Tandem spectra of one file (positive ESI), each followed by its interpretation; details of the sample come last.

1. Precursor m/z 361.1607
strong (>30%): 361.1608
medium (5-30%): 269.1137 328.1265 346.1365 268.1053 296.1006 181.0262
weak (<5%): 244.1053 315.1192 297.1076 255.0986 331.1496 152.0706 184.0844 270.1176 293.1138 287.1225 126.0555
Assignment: C15H25N2O8+; most likely C15H24N2O8 as [M+H]+. No structure assigned. Class: Carboxylic acids and derivatives. tR 2.2 min.
Peak formulas, by exact mass: m/z 126.0555 C6H8NO2+; m/z 152.0706 C8H10NO2+; m/z 181.0262 C7H5N2O4+; m/z 244.1053 C7H18NO8+; m/z 255.0986 C11H15N2O5+; m/z 268.1053 C9H18NO8+ (loss of C6H7N); m/z 269.1137 C12H17N2O5+ (loss of C3H8O3); m/z 287.1225 C12H19N2O6+ (loss of C3H6O2); m/z 293.1138 C14H17N2O5+ (loss of CH8O3); m/z 297.1076 C13H17N2O6+ (loss of C2H8O2); m/z 315.1192 C13H19N2O7+ (loss of C2H6O); m/z 331.1496 C14H23N2O7+ (loss of CH2O); m/z 361.1608 precursor

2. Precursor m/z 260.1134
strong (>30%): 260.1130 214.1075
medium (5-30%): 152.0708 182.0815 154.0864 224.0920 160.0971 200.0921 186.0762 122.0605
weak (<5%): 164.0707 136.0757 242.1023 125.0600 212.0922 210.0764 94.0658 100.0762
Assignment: C11H18NO6+; most likely C11H17NO6 as [M+H]+. No structure assigned. tR 2.2 min.
Peak formulas, by exact mass: m/z 94.0658 C6H8N+; m/z 100.0762 C5H10NO+; m/z 122.0605 C7H8NO+; m/z 125.0600 C7H9O2+; m/z 136.0757 C8H10NO+; m/z 152.0708 C8H10NO2+; m/z 154.0864 C8H12NO2+; m/z 160.0971 C7H14NO3+; m/z 164.0707 C9H10NO2+ (loss of C2H8O4); m/z 182.0815 C9H12NO3+ (loss of C2H6O3); m/z 186.0762 C8H12NO4+ (loss of C3H6O2); m/z 200.0921 C9H14NO4+ (loss of C2H4O2); m/z 210.0764 C10H12NO4+ (loss of CH6O2); m/z 212.0922 C10H14NO4+ (loss of CH4O2); m/z 214.1075 C10H16NO4+ (loss of CH2O2); m/z 224.0920 C11H14NO4+ (loss of 2 H2O); m/z 242.1023 C11H16NO5+ (loss of H2O); m/z 260.1130 precursor

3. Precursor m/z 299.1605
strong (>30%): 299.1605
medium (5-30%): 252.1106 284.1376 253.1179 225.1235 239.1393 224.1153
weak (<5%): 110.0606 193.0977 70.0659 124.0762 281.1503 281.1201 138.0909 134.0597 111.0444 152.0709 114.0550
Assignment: C14H23N2O5+; most likely C14H22N2O5 as [M+H]+. No structure assigned. tR 2.2 min.
Peak formulas, by exact mass: m/z 70.0659 C4H8N+; m/z 110.0606 C6H8NO+; m/z 111.0444 C6H7O2+; m/z 114.0550 C5H8NO2+; m/z 124.0762 C7H10NO+; m/z 134.0597 C8H8NO+; m/z 138.0909 C8H12NO+; m/z 152.0709 C8H10NO2+; m/z 193.0977 C10H13N2O2+; m/z 225.1235 C11H17N2O3+ (loss of C3H6O2); m/z 239.1393 C12H19N2O3+ (loss of C2H4O2); m/z 253.1179 C12H17N2O4+ (loss of C2H6O); m/z 281.1503 C14H21N2O4+ (loss of H2O); m/z 299.1605 precursor

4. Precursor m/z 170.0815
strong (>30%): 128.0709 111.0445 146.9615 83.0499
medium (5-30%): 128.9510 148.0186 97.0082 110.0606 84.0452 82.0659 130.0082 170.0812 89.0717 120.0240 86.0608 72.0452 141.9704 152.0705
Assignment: Composition C8H12NO3+; not identified further. tR 2.3 min.
Peak formulas, by exact mass: m/z 72.0452 C3H6NO+ (loss of C5H6O2); m/z 82.0659 C5H8N+ (loss of C3H4O3); m/z 83.0499 C5H7O+ (loss of C3H5NO2); m/z 84.0452 C4H6NO+ (loss of C4H6O2); m/z 86.0608 C4H8NO+ (loss of C4H4O2); m/z 110.0606 C6H8NO+ (loss of C2H4O2); m/z 111.0445 C6H7O2+ (loss of C2H5NO); m/z 128.0709 C6H10NO2+ (loss of C2H2O); m/z 152.0705 C8H10NO2+ (loss of H2O); m/z 170.0812 precursor

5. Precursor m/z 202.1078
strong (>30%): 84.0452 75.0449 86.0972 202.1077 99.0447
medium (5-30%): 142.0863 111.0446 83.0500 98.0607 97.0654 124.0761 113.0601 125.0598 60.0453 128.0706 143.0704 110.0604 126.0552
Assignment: Composition C9H16NO4+; not identified further. tR 2.5 min.
Peak formulas, by exact mass: m/z 60.0453 C2H6NO+; m/z 75.0449 C3H7O2+; m/z 83.0500 C5H7O+; m/z 84.0452 C4H6NO+; m/z 86.0972 C5H12N+; m/z 97.0654 C6H9O+; m/z 98.0607 C5H8NO+; m/z 99.0447 C5H7O2+; m/z 110.0604 C6H8NO+ (loss of C3H8O3); m/z 111.0446 C6H7O2+ (loss of C3H9NO2); m/z 113.0601 C6H9O2+ (loss of C3H7NO2); m/z 124.0761 C7H10NO+ (loss of C2H6O3); m/z 125.0598 C7H9O2+ (loss of C2H7NO2); m/z 126.0552 C6H8NO2+ (loss of C3H8O2); m/z 128.0706 C6H10NO2+ (loss of C3H6O2); m/z 142.0863 C7H12NO2+ (loss of C2H4O2); m/z 143.0704 C7H11O3+ (loss of C2H5NO); m/z 202.1077 precursor

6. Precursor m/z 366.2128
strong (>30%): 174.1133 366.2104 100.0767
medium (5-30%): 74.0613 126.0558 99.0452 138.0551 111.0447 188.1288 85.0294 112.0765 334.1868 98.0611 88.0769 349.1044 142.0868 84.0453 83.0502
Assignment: C16H32NO8+; most likely C16H31NO8 as [M+H]+. No structure assigned. tR 2.5 min.
Peak formulas, by exact mass: m/z 74.0613 C3H8NO+; m/z 83.0502 C5H7O+; m/z 84.0453 C4H6NO+; m/z 85.0294 C4H5O2+; m/z 88.0769 C4H10NO+; m/z 98.0611 C5H8NO+; m/z 99.0452 C5H7O2+; m/z 100.0767 C5H10NO+; m/z 111.0447 C6H7O2+; m/z 112.0765 C6H10NO+; m/z 126.0558 C6H8NO2+; m/z 138.0551 C7H8NO2+; m/z 142.0868 C7H12NO2+; m/z 174.1133 C8H16NO3+; m/z 188.1288 C9H18NO3+; m/z 334.1868 C15H28NO7+ (loss of CH4O); m/z 366.2104 precursor

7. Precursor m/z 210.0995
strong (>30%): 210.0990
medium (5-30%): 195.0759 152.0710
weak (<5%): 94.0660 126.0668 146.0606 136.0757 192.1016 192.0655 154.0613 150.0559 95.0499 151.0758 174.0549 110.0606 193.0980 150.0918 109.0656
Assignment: C8H12N5O2+; most likely C8H11N5O2 as [M+H]+. No structure assigned. tR 2.6 min.
Peak formulas, by exact mass: m/z 94.0660 C6H8N+; m/z 110.0606 C6H8NO+; m/z 126.0668 C5H8N3O+ (loss of C3H4N2O); m/z 154.0613 C6H8N3O2+ (loss of C2H4N2); m/z 210.0990 precursor

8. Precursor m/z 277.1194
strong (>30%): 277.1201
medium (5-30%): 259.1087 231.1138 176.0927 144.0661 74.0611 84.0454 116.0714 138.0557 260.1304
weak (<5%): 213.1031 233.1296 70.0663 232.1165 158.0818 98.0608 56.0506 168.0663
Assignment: C14H17N2O4+; most likely C14H16N2O4 as [M+H]+. No structure assigned. tR 2.6 min.
Peak formulas, by exact mass: m/z 56.0506 C3H6N+; m/z 70.0663 C4H8N+; m/z 74.0611 C3H8NO+; m/z 84.0454 C4H6NO+; m/z 98.0608 C5H8NO+; m/z 116.0714 C5H10NO2+; m/z 138.0557 C7H8NO2+; m/z 144.0661 C6H10NO3+; m/z 158.0818 C7H12NO3+; m/z 168.0663 C8H10NO3+; m/z 213.1031 C13H13N2O+ (loss of CH2O2 + H2O); m/z 231.1138 C13H15N2O2+ (loss of CH2O2); m/z 233.1296 C13H17N2O2+ (loss of CO2); m/z 259.1087 C14H15N2O3+ (loss of H2O); m/z 277.1201 precursor

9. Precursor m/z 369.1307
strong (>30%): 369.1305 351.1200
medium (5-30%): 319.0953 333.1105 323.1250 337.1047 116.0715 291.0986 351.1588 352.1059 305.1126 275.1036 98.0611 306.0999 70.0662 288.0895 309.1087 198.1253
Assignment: Composition C16H21N2O8+; not identified further. tR 2.8 min.
Peak formulas, by exact mass: m/z 70.0662 C4H8N+; m/z 98.0611 C5H8NO+; m/z 116.0715 C5H10NO2+; m/z 275.1036 C14H15N2O4+ (loss of C2H6O4); m/z 288.0895 C15H14NO5+ (loss of CH7NO3); m/z 291.0986 C14H15N2O5+ (loss of C2H6O3); m/z 305.1126 C15H17N2O5+ (loss of CH2O2 + H2O); m/z 306.0999 C15H16NO6+ (loss of CH5NO2); m/z 309.1087 C14H17N2O6+ (loss of C2H4O2); m/z 319.0953 C15H15N2O6+ (loss of CH6O2); m/z 323.1250 C15H19N2O6+ (loss of CH2O2); m/z 333.1105 C16H17N2O6+ (loss of 2 H2O); m/z 337.1047 C15H17N2O7+ (loss of CH4O); m/z 351.1200 C16H19N2O7+ (loss of H2O); m/z 352.1059 C16H18NO8+ (loss of NH3); m/z 369.1305 precursor

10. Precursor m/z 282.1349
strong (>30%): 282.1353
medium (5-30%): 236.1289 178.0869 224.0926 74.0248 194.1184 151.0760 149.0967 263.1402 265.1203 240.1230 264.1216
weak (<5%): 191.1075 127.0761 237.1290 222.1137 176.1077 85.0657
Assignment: C14H20NO5+; most likely C14H19NO5 as [M+H]+. No structure assigned. tR 2.8 min.
Ranked candidates for C14H19NO5 [M+H]+: CC(=O)C=CC=C(C)C1CNC(C(=O)O)C1CC(=O)O (in silico): 0.22; not listed: 0.78
Peak formulas, by exact mass: m/z 74.0248 C2H4NO2+; m/z 85.0657 C5H9O+; m/z 127.0761 C7H11O2+; m/z 149.0967 C10H13O+; m/z 151.0760 C9H11O2+; m/z 176.1077 C11H14NO+; m/z 178.0869 C10H12NO2+; m/z 191.1075 C12H15O2+ (loss of C2H5NO3); m/z 194.1184 C11H16NO2+ (loss of C3H4O3); m/z 222.1137 C12H16NO3+ (loss of C2H4O2); m/z 224.0926 C11H14NO4+ (loss of C3H6O); m/z 236.1289 C13H18NO3+ (loss of CH2O2); m/z 240.1230 C12H18NO4+ (loss of C2H2O); m/z 264.1216 C14H18NO4+ (loss of H2O); m/z 282.1353 precursor

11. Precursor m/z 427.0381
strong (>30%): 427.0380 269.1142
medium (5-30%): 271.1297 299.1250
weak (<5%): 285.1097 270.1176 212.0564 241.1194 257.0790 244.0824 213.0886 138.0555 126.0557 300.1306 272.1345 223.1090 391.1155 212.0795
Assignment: No confident match or formula. tR 2.9 min.

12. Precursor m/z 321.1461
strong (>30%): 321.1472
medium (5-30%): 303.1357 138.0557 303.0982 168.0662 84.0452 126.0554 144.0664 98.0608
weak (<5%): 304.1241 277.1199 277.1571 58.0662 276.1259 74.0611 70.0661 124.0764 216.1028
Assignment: Composition C16H21N2O5+; not identified further. tR 2.9 min.
Peak formulas, by exact mass: m/z 58.0662 C3H8N+; m/z 70.0661 C4H8N+; m/z 74.0611 C3H8NO+; m/z 84.0452 C4H6NO+; m/z 98.0608 C5H8NO+; m/z 124.0764 C7H10NO+; m/z 126.0554 C6H8NO2+; m/z 138.0557 C7H8NO2+; m/z 144.0664 C6H10NO3+; m/z 168.0662 C8H10NO3+; m/z 216.1028 C13H14NO2+; m/z 276.1259 C15H18NO4+ (loss of CH3NO); m/z 277.1199 C14H17N2O4+ (loss of C2H4O); m/z 277.1571 C15H21N2O3+ (loss of CO2); m/z 303.1357 C16H19N2O4+ (loss of H2O); m/z 321.1472 precursor

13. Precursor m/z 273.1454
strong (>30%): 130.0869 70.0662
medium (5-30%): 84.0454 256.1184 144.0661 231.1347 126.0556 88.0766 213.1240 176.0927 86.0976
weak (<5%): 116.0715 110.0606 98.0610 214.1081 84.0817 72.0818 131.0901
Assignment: C12H21N2O5+; most likely C12H20N2O5 as [M+H]+. No structure assigned. tR 3.0 min.
Ranked candidates for C12H20N2O5 [M+H]+: COC(=O)C(N)CCC(=O)N1CCCC1C(=O)OC (in silico): 0.17; not listed: 0.83
Peak formulas, by exact mass: m/z 70.0662 C4H8N+; m/z 84.0454 C4H6NO+; m/z 86.0976 C5H12N+; m/z 88.0766 C4H10NO+; m/z 98.0610 C5H8NO+; m/z 110.0606 C6H8NO+; m/z 116.0715 C5H10NO2+; m/z 126.0556 C6H8NO2+; m/z 130.0869 C6H12NO2+; m/z 144.0661 C6H10NO3+; m/z 176.0927 C7H14NO4+ (loss of C5H7NO); m/z 213.1240 C10H17N2O3+ (loss of C2H4O2); m/z 231.1347 C10H19N2O4+ (loss of C2H2O); m/z 256.1184 C12H18NO5+ (loss of NH3)

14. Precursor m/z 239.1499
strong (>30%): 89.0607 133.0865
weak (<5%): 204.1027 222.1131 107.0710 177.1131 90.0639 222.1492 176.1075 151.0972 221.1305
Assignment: Composition C10H23O6+; not identified further. May be an in-source fragment. tR 3.0 min.
Peak formulas, by exact mass: m/z 89.0607 C4H9O2+

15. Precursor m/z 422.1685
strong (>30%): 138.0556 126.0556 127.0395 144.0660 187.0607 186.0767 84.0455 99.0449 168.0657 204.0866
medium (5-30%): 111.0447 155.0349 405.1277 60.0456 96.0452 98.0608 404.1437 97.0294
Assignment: Composition C17H28NO11+; not identified further. tR 3.0 min.
Peak formulas, by exact mass: m/z 60.0456 C2H6NO+; m/z 84.0455 C4H6NO+; m/z 96.0452 C5H6NO+; m/z 97.0294 C5H5O2+; m/z 98.0608 C5H8NO+; m/z 99.0449 C5H7O2+; m/z 111.0447 C6H7O2+; m/z 126.0556 C6H8NO2+; m/z 127.0395 C6H7O3+; m/z 138.0556 C7H8NO2+; m/z 144.0660 C6H10NO3+; m/z 155.0349 C7H7O4+; m/z 168.0657 C8H10NO3+; m/z 186.0767 C8H12NO4+; m/z 187.0607 C8H11O5+; m/z 204.0866 C8H14NO5+

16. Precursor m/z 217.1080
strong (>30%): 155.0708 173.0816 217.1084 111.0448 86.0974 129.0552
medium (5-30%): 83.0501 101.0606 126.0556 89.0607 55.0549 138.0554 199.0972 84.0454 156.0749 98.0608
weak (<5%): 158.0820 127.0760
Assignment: Not annotated. tR 3.0 min.

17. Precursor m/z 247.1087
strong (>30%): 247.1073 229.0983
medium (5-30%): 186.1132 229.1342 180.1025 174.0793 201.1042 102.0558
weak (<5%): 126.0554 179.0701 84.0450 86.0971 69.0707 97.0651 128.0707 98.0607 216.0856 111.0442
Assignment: Composition C13H15N2O3+; not identified further. tR 3.0 min.
Peak formulas, by exact mass: m/z 69.0707 C5H9+; m/z 84.0450 C4H6NO+; m/z 97.0651 C6H9O+; m/z 98.0607 C5H8NO+; m/z 102.0558 C4H8NO2+; m/z 111.0442 C6H7O2+; m/z 126.0554 C6H8NO2+; m/z 128.0707 C6H10NO2+; m/z 179.0701 C10H11O3+ (loss of C3H4N2); m/z 180.1025 C10H14NO2+ (loss of C3HNO); m/z 201.1042 C12H13N2O+ (loss of CH2O2); m/z 229.0983 C13H13N2O2+ (loss of H2O); m/z 247.1073 precursor

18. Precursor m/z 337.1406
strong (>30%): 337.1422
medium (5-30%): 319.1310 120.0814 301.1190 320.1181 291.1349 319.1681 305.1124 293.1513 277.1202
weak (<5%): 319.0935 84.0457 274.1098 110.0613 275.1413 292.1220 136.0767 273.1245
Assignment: Composition C16H21N2O6+; not identified further. tR 3.0 min.
Peak formulas, by exact mass: m/z 84.0457 C4H6NO+; m/z 110.0613 C6H8NO+; m/z 120.0814 C8H10N+; m/z 136.0767 C8H10NO+; m/z 273.1245 C15H17N2O3+ (loss of CH2O2 + H2O); m/z 274.1098 C15H16NO4+ (loss of CH5NO2); m/z 275.1413 C15H19N2O3+ (loss of CH2O3); m/z 277.1202 C14H17N2O4+ (loss of C2H4O2); m/z 291.1349 C15H19N2O4+ (loss of CH2O2); m/z 292.1220 C15H18NO5+ (loss of CH3NO); m/z 293.1513 C15H21N2O4+ (loss of CO2); m/z 301.1190 C16H17N2O4+ (loss of 2 H2O); m/z 305.1124 C15H17N2O5+ (loss of CH4O); m/z 319.1310 C16H19N2O5+ (loss of H2O); m/z 337.1422 precursor

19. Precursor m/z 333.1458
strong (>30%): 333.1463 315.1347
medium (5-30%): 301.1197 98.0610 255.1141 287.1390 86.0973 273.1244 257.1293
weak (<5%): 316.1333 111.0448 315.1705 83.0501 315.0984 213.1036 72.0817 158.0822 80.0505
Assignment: Composition C17H21N2O5+; not identified further. tR 3.0 min.
Peak formulas, by exact mass: m/z 72.0817 C4H10N+; m/z 80.0505 C5H6N+; m/z 83.0501 C5H7O+; m/z 86.0973 C5H12N+; m/z 98.0610 C5H8NO+; m/z 111.0448 C6H7O2+; m/z 158.0822 C7H12NO3+; m/z 213.1036 C13H13N2O+; m/z 255.1141 C15H15N2O2+ (loss of C2H6O3); m/z 257.1293 C15H17N2O2+ (loss of C2H4O3); m/z 273.1244 C15H17N2O3+ (loss of C2H4O2); m/z 287.1390 C16H19N2O3+ (loss of CH2O2); m/z 301.1197 C16H17N2O4+ (loss of CH4O); m/z 315.1347 C17H19N2O4+ (loss of H2O); m/z 333.1463 precursor

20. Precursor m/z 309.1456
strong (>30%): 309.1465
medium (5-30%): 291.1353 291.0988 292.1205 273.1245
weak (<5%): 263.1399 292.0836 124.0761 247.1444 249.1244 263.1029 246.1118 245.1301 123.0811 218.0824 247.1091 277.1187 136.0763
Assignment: Composition C15H21N2O5+; not identified further. tR 3.0 min.
Peak formulas, by exact mass: m/z 124.0761 C7H10NO+; m/z 136.0763 C8H10NO+; m/z 218.0824 C12H12NO3+ (loss of C3H9NO2); m/z 245.1301 C14H17N2O2+ (loss of CH2O2 + H2O); m/z 246.1118 C14H16NO3+ (loss of CH5NO2); m/z 247.1091 C13H15N2O3+ (loss of C2H6O2); m/z 247.1444 C14H19N2O2+ (loss of CH2O3); m/z 249.1244 C13H17N2O3+ (loss of C2H4O2); m/z 263.1029 C13H15N2O4+ (loss of C2H6O); m/z 263.1399 C14H19N2O3+ (loss of CH2O2); m/z 273.1245 C15H17N2O3+ (loss of 2 H2O); m/z 277.1187 C14H17N2O4+ (loss of CH4O); m/z 291.1353 C15H19N2O4+ (loss of H2O); m/z 292.1205 C15H18NO5+ (loss of NH3); m/z 309.1465 precursor

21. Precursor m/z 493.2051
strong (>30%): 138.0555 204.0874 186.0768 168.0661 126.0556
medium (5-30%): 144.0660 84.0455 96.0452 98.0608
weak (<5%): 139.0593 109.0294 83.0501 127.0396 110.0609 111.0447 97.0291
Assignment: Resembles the [M+H]+ spectrum of (NAG)(anNAM)-A (CC(=O)NC1C(OC2C3COC(O3)C(NC(C)=O)C2OC(C)C(=O)NC(C)C(=O)O)OC(CO)C(O)C1O, m/z 550.2243); the precursor differs by -C2H3NO. Formula C20H32N2O12, [M+H]+. Reads as a glycine residue removed. Treat the relationship as a lead only. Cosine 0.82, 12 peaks. tR 3.1 min.
Peak formulas, by exact mass: m/z 84.0455 C4H6NO+; m/z 98.0608 C5H8NO+; m/z 111.0447 C6H7O2+; m/z 126.0556 C6H8NO2+; m/z 138.0555 C7H8NO2+; m/z 144.0660 C6H10NO3+; m/z 168.0661 C8H10NO3+; m/z 186.0768 C8H12NO4+; m/z 204.0874 C8H14NO5+

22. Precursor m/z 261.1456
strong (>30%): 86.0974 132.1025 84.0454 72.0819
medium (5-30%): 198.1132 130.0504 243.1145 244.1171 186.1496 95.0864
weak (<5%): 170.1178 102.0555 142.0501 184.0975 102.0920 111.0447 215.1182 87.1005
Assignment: C11H20N2O5, [M+H]+: gamma-Glutamylleucine or an isomer (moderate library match). OC(=O)C(N)CCC(=O)NC(CC(C)C)C(=O)O. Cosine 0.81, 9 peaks. tR 3.1 min.
Peak formulas, by exact mass: m/z 84.0454 C4H6NO+; m/z 86.0974 C5H12N+; m/z 102.0555 C4H8NO2+; m/z 130.0504 C5H8NO3+; m/z 132.1025 C6H14NO2+; m/z 142.0501 C6H8NO3+; m/z 170.1178 C9H16NO2+ (loss of C2H5NO3); m/z 198.1132 C10H16NO3+ (loss of CH5NO2); m/z 244.1171 C11H18NO5+ (loss of NH3)

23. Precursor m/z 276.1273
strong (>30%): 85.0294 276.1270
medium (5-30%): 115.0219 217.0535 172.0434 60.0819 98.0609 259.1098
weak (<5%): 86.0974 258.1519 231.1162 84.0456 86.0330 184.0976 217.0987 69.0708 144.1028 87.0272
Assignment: Composition C12H22NO4S+; not identified further. tR 3.1 min.
Peak formulas, by exact mass: m/z 60.0819 C3H10N+; m/z 85.0294 C4H5O2+; m/z 86.0974 C5H12N+; m/z 98.0609 C5H8NO+; m/z 115.0219 C5H7OS+; m/z 172.0434 C7H10NO2S+; m/z 217.0535 C9H13O4S+ (loss of C3H9N); m/z 276.1270 precursor

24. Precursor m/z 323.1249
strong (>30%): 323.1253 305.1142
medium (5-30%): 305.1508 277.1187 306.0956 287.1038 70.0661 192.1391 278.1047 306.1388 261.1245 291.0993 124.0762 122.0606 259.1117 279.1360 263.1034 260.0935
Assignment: Composition C15H19N2O6+; not identified further. tR 3.1 min.
Peak formulas, by exact mass: m/z 70.0661 C4H8N+; m/z 122.0606 C7H8NO+; m/z 124.0762 C7H10NO+; m/z 192.1391 C12H18NO+; m/z 259.1117 C14H15N2O3+ (loss of CH2O2 + H2O); m/z 260.0935 C14H14NO4+ (loss of CH5NO2); m/z 261.1245 C14H17N2O3+ (loss of CH2O3); m/z 263.1034 C13H15N2O4+ (loss of C2H4O2); m/z 277.1187 C14H17N2O4+ (loss of CH2O2); m/z 278.1047 C14H16NO5+ (loss of CH3NO); m/z 279.1360 C14H19N2O4+ (loss of CO2); m/z 287.1038 C15H15N2O4+ (loss of 2 H2O); m/z 291.0993 C14H15N2O5+ (loss of CH4O); m/z 305.1142 C15H17N2O5+ (loss of H2O); m/z 306.0956 C15H16NO6+ (loss of NH3); m/z 323.1253 precursor

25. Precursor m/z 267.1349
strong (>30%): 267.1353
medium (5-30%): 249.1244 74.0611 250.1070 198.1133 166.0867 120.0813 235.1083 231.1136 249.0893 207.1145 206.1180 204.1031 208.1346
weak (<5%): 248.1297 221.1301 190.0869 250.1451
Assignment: Composition C13H19N2O4+; not identified further. tR 3.1 min.
Peak formulas, by exact mass: m/z 74.0611 C3H8NO+; m/z 120.0813 C8H10N+; m/z 166.0867 C9H12NO2+; m/z 190.0869 C11H12NO2+ (loss of C2H7NO2); m/z 198.1133 C10H16NO3+ (loss of C3H3NO); m/z 204.1031 C12H14NO2+ (loss of CH5NO2); m/z 206.1180 C12H16NO2+ (loss of CH3NO2); m/z 207.1145 C11H15N2O2+ (loss of C2H4O2); m/z 208.1346 C12H18NO2+ (loss of CHNO2); m/z 221.1301 C12H17N2O2+ (loss of CH2O2); m/z 231.1136 C13H15N2O2+ (loss of 2 H2O); m/z 235.1083 C12H15N2O3+ (loss of CH4O); m/z 249.1244 C13H17N2O3+ (loss of H2O); m/z 250.1070 C13H16NO4+ (loss of NH3); m/z 267.1353 precursor

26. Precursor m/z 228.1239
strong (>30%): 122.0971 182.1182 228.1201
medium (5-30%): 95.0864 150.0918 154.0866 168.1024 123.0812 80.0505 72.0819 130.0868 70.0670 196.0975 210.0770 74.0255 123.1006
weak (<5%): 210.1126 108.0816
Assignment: Unknown. tR 3.2 min.

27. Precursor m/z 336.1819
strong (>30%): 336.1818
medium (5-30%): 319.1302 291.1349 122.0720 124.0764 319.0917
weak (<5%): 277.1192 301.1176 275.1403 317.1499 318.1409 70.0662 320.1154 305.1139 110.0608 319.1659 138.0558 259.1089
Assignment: Unassigned. tR 3.2 min.

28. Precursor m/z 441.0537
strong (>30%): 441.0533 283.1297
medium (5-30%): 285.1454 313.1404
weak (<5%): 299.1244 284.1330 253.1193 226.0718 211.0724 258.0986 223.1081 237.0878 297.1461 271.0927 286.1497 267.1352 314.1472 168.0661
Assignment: No annotation. tR 3.2 min.

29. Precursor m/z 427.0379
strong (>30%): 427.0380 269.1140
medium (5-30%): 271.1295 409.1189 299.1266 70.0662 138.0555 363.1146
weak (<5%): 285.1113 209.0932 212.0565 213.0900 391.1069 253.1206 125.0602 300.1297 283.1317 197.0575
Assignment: Unknown. tR 3.2 min.

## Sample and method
Listed for the study as a whole: Synechococcus, environmental samples
Instrument: Q Exactive
Sample metadata: method: Pos mode, MS2
Data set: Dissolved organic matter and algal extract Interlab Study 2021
Tags: Marine water, Phytoplankton
